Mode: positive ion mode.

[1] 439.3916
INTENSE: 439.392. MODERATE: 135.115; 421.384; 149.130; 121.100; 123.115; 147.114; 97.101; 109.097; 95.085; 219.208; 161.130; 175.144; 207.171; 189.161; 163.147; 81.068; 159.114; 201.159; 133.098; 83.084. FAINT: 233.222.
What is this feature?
Ion formula C31H51O+; adduct and structure open. Likely class: Prenol lipids. (p = 1.00). tR 735 s.
Peak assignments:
  81.068 C6H9+
  83.084 C6H11+
  95.085 C7H11+
  97.101 C7H13+
  121.100 C9H13+
  123.115 C9H15+
  133.098 C10H13+
  135.115 C10H15+
  147.114 C11H15+
  149.130 C11H17+
  159.114 C12H15+
  161.130 C12H17+
  163.147 C12H19+
  189.161 C14H21+
  207.171 C14H23O+
  219.208 C16H27+
  233.222 C17H29+
  439.392 precursor

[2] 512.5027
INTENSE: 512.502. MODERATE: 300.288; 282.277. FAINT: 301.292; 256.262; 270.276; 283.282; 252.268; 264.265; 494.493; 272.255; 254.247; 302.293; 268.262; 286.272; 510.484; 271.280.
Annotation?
Ion formula C32H66NO3+; adduct and structure open. (p = 0.98). tR 736 s.
Peak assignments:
  252.268 C17H34N+
  256.262 C16H34NO+
  264.265 C18H34N+
  270.276 C17H36NO+
  272.255 C16H34NO2+
  282.277 C18H36NO+
  300.288 C18H38NO2+
  494.493 C32H64NO2+ (H2O lost)
  512.502 precursor

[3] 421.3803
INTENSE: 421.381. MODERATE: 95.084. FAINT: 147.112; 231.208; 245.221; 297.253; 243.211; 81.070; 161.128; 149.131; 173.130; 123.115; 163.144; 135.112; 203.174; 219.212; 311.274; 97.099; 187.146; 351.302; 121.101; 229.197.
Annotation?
Ion formula C31H49+; adduct and structure open. (p = 0.93). tR 737 s.
Peak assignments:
  81.070 C6H9+
  95.084 C7H11+
  97.099 C7H13+
  121.101 C9H13+
  123.115 C9H15+
  149.131 C11H17+
  173.130 C13H17+
  187.146 C14H19+
  231.208 C17H27+
  243.211 C18H27+
  297.253 C22H33+
  311.274 C23H35+
  351.302 C26H39+ (C5H10 lost)
  421.381 precursor

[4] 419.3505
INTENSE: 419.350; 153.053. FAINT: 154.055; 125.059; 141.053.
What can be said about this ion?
Likely formula C27H46O3 ([M+H]+, ion C27H47O3+). (p = 0.91). tR 747 s.
Chance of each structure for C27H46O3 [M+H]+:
  0.08 CCCCCCCCCCCCCCCCCCCCC1=CC(=O)C=C(OC)C1=O (in silico)
  0.04 COc1c(O)cc(O)cc1CCC(C)CCCC(C)CCCC(C)CCC=C(C)C
  0.88 none of these
Peak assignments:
  125.059 C7H9O2+
  153.053 C8H9O3+
  419.350 precursor

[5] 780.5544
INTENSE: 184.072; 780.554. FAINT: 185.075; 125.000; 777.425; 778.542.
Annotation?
Lipid: PC 36:5 (C44H78NO8P, [M+H]+). tR 755 s.
Peak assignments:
  125.000 C2H6O4P+
  184.072 C5H15NO4P+
  780.554 precursor

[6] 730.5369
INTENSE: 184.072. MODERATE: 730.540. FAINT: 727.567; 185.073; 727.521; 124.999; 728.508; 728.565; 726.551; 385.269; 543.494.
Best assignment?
[M+H]+ of PC 32:2, C40H76NO8P (rule-based lipid annotation). tR 763 s.
Peak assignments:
  184.072 C5H15NO4P+
  730.540 precursor

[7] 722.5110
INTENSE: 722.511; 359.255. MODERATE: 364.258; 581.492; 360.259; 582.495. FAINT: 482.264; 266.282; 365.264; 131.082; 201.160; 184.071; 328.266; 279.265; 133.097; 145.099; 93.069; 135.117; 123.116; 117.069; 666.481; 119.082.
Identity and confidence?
Ion formula C41H73NO7P+; adduct and structure open. Likely class: Glycerophospholipids. (p = 1.00). tR 768 s.
Peak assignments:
  93.069 C7H9+
  117.069 C9H9+
  123.116 C9H15+
  135.117 C10H15+
  145.099 C11H13+
  184.071 C5H15NO4P+
  201.160 C15H21+
  266.282 C18H36N+
  279.265 C19H35O+
  359.255 C23H35O3+
  482.264 C25H41NO6P+
  581.492 C39H65O3+
  582.495 C35H69NO3P+
  666.481 C38H69NO6P+ (C3H4O lost)
  722.511 precursor

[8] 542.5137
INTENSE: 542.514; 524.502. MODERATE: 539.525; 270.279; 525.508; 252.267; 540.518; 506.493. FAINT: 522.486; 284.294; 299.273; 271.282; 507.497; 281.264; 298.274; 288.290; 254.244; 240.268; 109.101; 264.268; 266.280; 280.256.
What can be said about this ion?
Likely formula C33H67NO4 ([M+H]+, ion C33H68NO4+). (p = 0.94). tR 770 s.
Peak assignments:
  109.101 C8H13+
  240.268 C16H34N+
  252.267 C17H34N+
  254.244 C16H32NO+
  264.268 C18H34N+
  266.280 C18H36N+
  270.279 C17H36NO+
  284.294 C18H38NO+
  288.290 C17H38NO2+
  298.274 C18H36NO2+
  506.493 C33H64NO2+ (2 H2O lost)
  524.502 C33H66NO3+ (H2O lost)
  542.514 precursor

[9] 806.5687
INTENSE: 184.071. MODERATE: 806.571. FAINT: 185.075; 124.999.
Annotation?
Lipid: PC 38:6 (C46H80NO8P, [M+H]+). tR 775 s.
Peak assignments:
  184.071 C5H15NO4P+
  806.571 precursor

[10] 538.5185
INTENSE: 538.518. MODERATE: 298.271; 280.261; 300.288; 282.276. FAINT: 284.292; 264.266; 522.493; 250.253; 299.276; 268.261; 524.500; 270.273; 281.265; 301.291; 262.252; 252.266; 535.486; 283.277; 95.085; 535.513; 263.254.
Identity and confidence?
Lipid: Cer 34:1;O2 (C34H67NO3, [M+H]+). tR 776 s.
Peak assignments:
  95.085 C7H11+
  250.253 C17H32N+
  252.266 C17H34N+
  262.252 C18H32N+
  264.266 C18H34N+
  268.261 C17H34NO+
  280.261 C18H34NO+
  282.276 C18H36NO+
  284.292 C18H38NO+
  298.271 C18H36NO2+
  300.288 C18H38NO2+
  524.500 C33H66NO3+ (CH2 lost)
  538.518 precursor

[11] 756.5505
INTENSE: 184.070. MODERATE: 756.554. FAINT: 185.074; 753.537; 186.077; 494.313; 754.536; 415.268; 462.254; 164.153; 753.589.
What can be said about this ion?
Lipid: PC 34:3 (C42H78NO8P, [M+H]+). tR 779 s.
Peak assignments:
  184.070 C5H15NO4P+
  756.554 precursor

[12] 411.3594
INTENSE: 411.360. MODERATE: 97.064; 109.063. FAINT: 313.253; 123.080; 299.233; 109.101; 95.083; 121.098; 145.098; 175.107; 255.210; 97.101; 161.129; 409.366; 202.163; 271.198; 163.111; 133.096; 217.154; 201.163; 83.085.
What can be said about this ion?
Likely formula C29H46O ([M+H]+, ion C29H47O+). Likely class: Steroids and steroid derivatives. (p = 0.93). tR 785 s.
Chance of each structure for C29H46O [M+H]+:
  0.21 Stigmasta-4,22-dien-3-one, CCC(C=CC(C)C1CCC2C3CCC4=CC(=O)CCC4(C)C3CCC12C)C(C)C
  0.03 C=C(CCC(C)C1CCC2C3CCC4=CC(=O)CCC4(C)C3CCC12C)C(C)CC
  0.76 none of these
Peak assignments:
  83.085 C6H11+
  95.083 C7H11+
  97.064 C6H9O+
  97.101 C7H13+
  109.063 C7H9O+
  109.101 C8H13+
  123.080 C8H11O+
  145.098 C11H13+
  163.111 C11H15O+
  201.163 C15H21+
  255.210 C19H27+
  299.233 C21H31O+
  313.253 C22H33O+ (C7H14 lost)
  411.360 precursor

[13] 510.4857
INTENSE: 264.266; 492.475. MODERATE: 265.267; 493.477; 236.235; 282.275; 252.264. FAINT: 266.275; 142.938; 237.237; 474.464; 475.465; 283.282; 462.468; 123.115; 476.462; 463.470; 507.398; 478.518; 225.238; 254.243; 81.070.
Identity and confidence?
ceramide; Cer 18:1;O2/14:0; C32H63NO3; [M+H]+. tR 786 s.
Peak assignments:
  236.235 C16H30N+
  252.264 C17H34N+
  264.266 C18H34N+
  282.275 C18H36NO+
  474.464 C32H60NO+ (2 H2O lost)
  492.475 C32H62NO2+ (H2O lost)

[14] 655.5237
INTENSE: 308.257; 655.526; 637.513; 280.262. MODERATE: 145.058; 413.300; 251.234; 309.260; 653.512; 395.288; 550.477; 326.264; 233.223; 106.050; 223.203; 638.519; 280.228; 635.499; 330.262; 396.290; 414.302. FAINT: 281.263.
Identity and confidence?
Likely formula C37H70N2O7 ([M+H]+, ion C37H71N2O7+). Likely class: Carboxylic acids and derivatives. (p = 0.96). tR 789 s.
Chance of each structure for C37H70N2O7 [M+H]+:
  0.49 CC(C)CCCCCCCCCCCC(=O)OC(CCCCCCCCCCCC(C)C)CC(=O)NCC(=O)NC(CO)C(=O)O
  0.05 NAGlySer 15:0/17:0, CCCCCCCCCCCCCCC(=O)OC(CCCCCCCC)CCCCCCCC(=O)NCC(=O)NC(CO)C(=O)O
  0.46 none of these
Peak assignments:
  106.050 C3H8NO3+
  145.058 C5H9N2O3+
  223.203 C15H27O+
  251.234 C17H31O+
  280.228 C17H30NO2+
  280.262 C18H34NO+
  308.257 C19H34NO2+
  326.264 C19H36NO3+
  330.262 C18H36NO4+
  395.288 C22H39N2O4+
  396.290 C19H42NO7+
  413.300 C22H41N2O5+
  550.477 C34H64NO4+
  637.513 C37H69N2O6+ (H2O lost)
  655.526 precursor

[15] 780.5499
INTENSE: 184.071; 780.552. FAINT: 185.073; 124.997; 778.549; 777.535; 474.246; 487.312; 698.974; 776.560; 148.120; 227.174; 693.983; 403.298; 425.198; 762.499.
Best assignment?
Fragments are those of a phosphatidylcholine. Mass fits PC 36:5, C44H78NO8P, as [M+H]+. tR 793 s.
Peak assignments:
  124.997 C2H6O4P+
  184.071 C5H15NO4P+

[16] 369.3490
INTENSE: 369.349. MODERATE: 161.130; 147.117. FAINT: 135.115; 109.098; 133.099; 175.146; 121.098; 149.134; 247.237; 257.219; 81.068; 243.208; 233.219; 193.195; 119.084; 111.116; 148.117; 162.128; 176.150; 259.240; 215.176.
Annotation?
Ion formula C27H45+; adduct and structure open. Likely class: Steroids and steroid derivatives. (p = 0.97). tR 796 s.
Peak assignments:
  81.068 C6H9+
  111.116 C8H15+
  119.084 C9H11+
  121.098 C9H13+
  133.099 C10H13+
  135.115 C10H15+
  147.117 C11H15+
  161.130 C12H17+
  175.146 C13H19+
  193.195 C14H25+
  215.176 C16H23+
  243.208 C18H27+
  247.237 C18H31+
  259.240 C19H31+
  369.349 precursor

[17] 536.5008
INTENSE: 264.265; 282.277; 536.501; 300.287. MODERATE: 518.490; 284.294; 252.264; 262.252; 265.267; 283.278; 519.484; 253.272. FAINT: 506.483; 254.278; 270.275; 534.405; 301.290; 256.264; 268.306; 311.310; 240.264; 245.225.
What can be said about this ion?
Cer 18:1;O2/16:1, C34H65NO3, [M+H]+; ceramide by its class-specific fragments. tR 801 s.
Peak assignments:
  245.225 C18H29+
  256.264 C16H34NO+
  262.252 C18H32N+
  264.265 C18H34N+
  270.275 C17H36NO+
  282.277 C18H36NO+
  284.294 C18H38NO+
  300.287 C18H38NO2+
  506.483 C33H64NO2+ (CH2O lost)
  518.490 C34H64NO2+ (H2O lost)
  536.501 precursor

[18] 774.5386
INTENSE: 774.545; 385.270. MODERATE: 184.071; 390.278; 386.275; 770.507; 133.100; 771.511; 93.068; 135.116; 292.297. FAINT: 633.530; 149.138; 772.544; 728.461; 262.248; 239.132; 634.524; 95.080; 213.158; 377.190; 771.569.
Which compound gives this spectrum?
Ion formula C45H77NO7P+; adduct and structure open. Likely class: Glycerophospholipids. (p = 0.97). tR 802 s.
Peak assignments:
  93.068 C7H9+
  133.100 C10H13+
  135.116 C10H15+
  184.071 C5H15NO4P+
  292.297 C20H38N+
  633.530 C40H74O3P+
  634.524 C39H73NO3P+
  774.545 precursor

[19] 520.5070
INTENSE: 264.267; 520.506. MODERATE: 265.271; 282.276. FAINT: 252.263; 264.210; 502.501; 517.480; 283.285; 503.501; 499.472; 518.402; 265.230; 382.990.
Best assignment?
Ion formula C34H66NO2+; adduct and structure open. Likely class: Sphingolipids. (p = 1.00). tR 833 s.
Peak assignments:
  264.267 C18H34N+
  282.276 C18H36NO+
  520.506 precursor

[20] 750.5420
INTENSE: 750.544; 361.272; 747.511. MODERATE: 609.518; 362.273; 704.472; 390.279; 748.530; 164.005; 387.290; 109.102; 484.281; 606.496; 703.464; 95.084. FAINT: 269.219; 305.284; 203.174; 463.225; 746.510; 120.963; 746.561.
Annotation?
Ion formula C43H77NO7P+; adduct and structure open. Likely class: Glycerophospholipids. (p = 0.99). tR 837 s.
Peak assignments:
  95.084 C7H11+
  109.102 C8H13+
  305.284 C21H37O+
  361.272 C23H37O3+
  484.281 C25H43NO6P+
  606.496 C37H69NO3P+
  609.518 C41H69O3+
  750.544 precursor

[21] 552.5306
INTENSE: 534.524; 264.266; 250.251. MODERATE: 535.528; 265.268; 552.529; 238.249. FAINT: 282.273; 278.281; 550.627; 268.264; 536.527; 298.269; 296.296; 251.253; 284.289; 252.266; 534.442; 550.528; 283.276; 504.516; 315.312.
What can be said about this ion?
Level 3: Cer 35:1;O2 | C35H69NO3 | [M+H]+. tR 858 s.
Peak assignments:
  238.249 C16H32N+
  250.251 C17H32N+
  252.266 C17H34N+
  264.266 C18H34N+
  268.264 C17H34NO+
  278.281 C19H36N+
  298.269 C18H36NO2+
  534.524 C35H68NO2+ (H2O lost)
  552.529 precursor

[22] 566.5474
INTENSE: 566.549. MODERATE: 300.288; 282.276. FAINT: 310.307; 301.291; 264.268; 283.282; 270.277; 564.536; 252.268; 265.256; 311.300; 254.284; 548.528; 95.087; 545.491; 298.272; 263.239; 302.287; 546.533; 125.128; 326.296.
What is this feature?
Ion formula C36H72NO3+; adduct and structure open. (p = 1.00). tR 871 s.
Peak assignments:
  252.268 C17H34N+
  254.284 C17H36N+
  264.268 C18H34N+
  270.277 C17H36NO+
  282.276 C18H36NO+
  300.288 C18H38NO2+
  310.307 C20H40NO+
  566.549 precursor

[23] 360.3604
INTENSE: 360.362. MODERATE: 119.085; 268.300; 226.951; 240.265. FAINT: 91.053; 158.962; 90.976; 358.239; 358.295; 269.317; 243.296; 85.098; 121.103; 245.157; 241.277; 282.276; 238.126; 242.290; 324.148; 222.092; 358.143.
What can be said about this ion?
Ion formula C25H46N+; adduct and structure open. Likely class: Benzene and substituted derivatives. (p = 0.99). tR 878 s.
Peak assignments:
  91.053 C7H7+
  119.085 C9H11+
  240.265 C16H34N+
  268.300 C18H38N+ (C7H8 lost)
  269.317 C19H41+ (C6H5N lost)
  360.362 precursor

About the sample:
Source: Mus musculus
Instrument: maXis
Preparation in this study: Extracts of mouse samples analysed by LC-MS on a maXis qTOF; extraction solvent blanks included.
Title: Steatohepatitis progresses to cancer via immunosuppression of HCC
